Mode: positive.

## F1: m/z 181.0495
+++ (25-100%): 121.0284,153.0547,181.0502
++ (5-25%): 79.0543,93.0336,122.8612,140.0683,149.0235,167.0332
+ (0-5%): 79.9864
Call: Composition C9H9O4+; not identified further. RT 2.3 min.
Fragment ions: 181.0502 precursor; 167.0332 C8H7O4+ loss of CH2; 153.0547 C8H9O3+ loss of CO; 149.0235 C8H5O3+ loss of CH4O; 121.0284 C7H5O2+ loss of C2H4O2; 93.0336 C6H5O+ loss of C3H4O3; 79.0543 C6H7+ loss of C3H2O4

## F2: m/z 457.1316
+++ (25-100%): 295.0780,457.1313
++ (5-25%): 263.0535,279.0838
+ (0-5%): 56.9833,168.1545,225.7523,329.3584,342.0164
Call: Likely formula C18H26O12 ([M+Na]+, ion C18H26NaO12+). Class: Prenol lipids. RT 2.3 min.
Chance of each structure for C18H26O12 [M+Na]+: 0.40 COC(=O)CC1C(C(=O)OC)=COC(OC2OC(CO)C(O)C(O)C2O)C1=CCO; 0.60 none of these
Fragment ions: 457.1313 precursor; 295.0780 C12H16NaO7+ loss of C6H10O5; 279.0838 C12H16NaO6+ loss of C6H10O6; 263.0535 C11H12NaO6+ loss of C7H14O6

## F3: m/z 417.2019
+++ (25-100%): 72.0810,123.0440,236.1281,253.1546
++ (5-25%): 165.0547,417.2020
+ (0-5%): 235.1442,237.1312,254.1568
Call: Likely formula C22H28N2O6 ([M+H]+, ion C22H29N2O6+). Class: Phenols. RT 2.7 min.
Chance of each structure for C22H28N2O6 [M+H]+: 0.20 O=C(CCc1ccc(O)c(O)c1)NCCCCNC(=O)CCc1ccc(O)c(O)c1 (in silico); 0.04 O=C(CCc1ccc(O)cc1O)NCCCCNC(=O)CCc1ccc(O)cc1O; 0.76 none of these
Fragment ions: 417.2020 precursor; 253.1546 C13H21N2O3+ loss of C9H8O3; 236.1281 C13H18NO3+ loss of C9H11NO3; 235.1442 C13H19N2O2+ loss of C9H10O4; 165.0547 C9H9O3+; 123.0440 C7H7O2+; 72.0810 C4H10N+

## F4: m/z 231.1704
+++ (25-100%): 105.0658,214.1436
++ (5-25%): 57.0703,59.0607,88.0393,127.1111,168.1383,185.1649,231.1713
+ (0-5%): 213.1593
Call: Likely formula C11H22N2O3 ([M+H]+, ion C11H23N2O3+). Class: Carboxylic acids and derivatives. RT 3.2 min.
Chance of each structure for C11H22N2O3 [M+H]+: 0.38 2-amino-3-(octanoylamino)propanoic acid, CCCCCCCC(=O)NCC(N)C(=O)O; 0.09 CCCCCCCC(=O)NC(CN)C(=O)O (in silico); 0.53 none of these
Fragment ions: 231.1713 precursor; 214.1436 C11H20NO3+ loss of NH3; 213.1593 C11H21N2O2+ loss of H2O; 185.1649 C10H21N2O+ loss of CH2O2; 168.1383 C10H18NO+ loss of CH5NO2; 127.1111 C8H15O+ loss of C3H8N2O2; 105.0658 C3H9N2O2+ loss of C8H14O; 88.0393 C3H6NO2+ loss of C8H17NO; 59.0607 C2H7N2+ loss of C9H16O3; 57.0703 C4H9+ loss of C7H14N2O3

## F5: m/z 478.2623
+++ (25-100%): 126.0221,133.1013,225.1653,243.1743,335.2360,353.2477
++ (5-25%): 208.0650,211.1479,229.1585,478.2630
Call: Composition C26H40NO5S+; not identified further. Class: Steroids and steroid derivatives. RT 3.4 min.
Fragment ions: 478.2630 precursor; 353.2477 C24H33O2+ loss of C2H7NO3S; 335.2360 C24H31O+ loss of C2H9NO4S; 243.1743 C17H23O+; 229.1585 C16H21O+; 211.1479 C16H19+; 133.1013 C10H13+; 126.0221 C2H8NO3S+

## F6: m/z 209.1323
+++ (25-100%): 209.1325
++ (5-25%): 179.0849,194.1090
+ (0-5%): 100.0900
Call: Composition C16H17+; not identified further. RT 3.6 min.
Fragment ions: 209.1325 precursor; 194.1090 C15H14+•; 179.0849 C14H11+ loss of C2H6

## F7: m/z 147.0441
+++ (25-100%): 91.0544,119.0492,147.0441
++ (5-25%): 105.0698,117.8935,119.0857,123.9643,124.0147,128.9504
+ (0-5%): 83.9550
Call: Composition C9H7O2+; not identified further. RT 3.9 min.
Fragment ions: 147.0441 precursor; 119.0492 C8H7O+ loss of CO; 91.0544 C7H7+ loss of C2O2

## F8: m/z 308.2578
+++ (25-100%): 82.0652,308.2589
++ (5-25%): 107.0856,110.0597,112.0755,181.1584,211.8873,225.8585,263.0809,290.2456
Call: Composition C19H34NO2+; not identified further. RT 3.9 min.
Chance of each structure for C19H33NO2 [M+H]+: 0.16 CCC=C(C)C(O)CC(C)C=C1CN2CCCC2C(C)(O)C1; 0.08 3-methyl-4-tridecyl-1H-pyrrole-2-carboxylic acid, CCCCCCCCCCCCCc1c[nH]c(C(=O)O)c1C; 0.07 COC(C(C)C(C)C(O)C1=CCC(C)C=C1)C1CCCN1C; 0.69 none of these
Fragment ions: 308.2589 precursor; 181.1584 C12H21O+ loss of C7H13NO; 112.0755 C6H10NO+ loss of C13H24O; 110.0597 C6H8NO+ loss of C13H26O; 107.0856 C8H11+; 82.0652 C5H8N+

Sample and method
Source: Mus musculus
MS platform: Q Exactive
Preparation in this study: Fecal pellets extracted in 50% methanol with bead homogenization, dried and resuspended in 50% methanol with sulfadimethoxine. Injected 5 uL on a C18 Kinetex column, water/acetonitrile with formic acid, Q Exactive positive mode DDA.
Sample: time: day 48; material: feces; treatment: heat-killed Mycobacterium vaccae immunization (vs vehicle); setting: chronic disruption of rhythms; method: C18 reverse phase, positive mode, Q Exactive; latitude and longitude as deposited: 40.10 N, 107.25 W; strain: C57BL/6N; social defeat: SD
Project: ONR Primary - Stool
Tags: GNPS, stool, sleep, metabolomics
Accession: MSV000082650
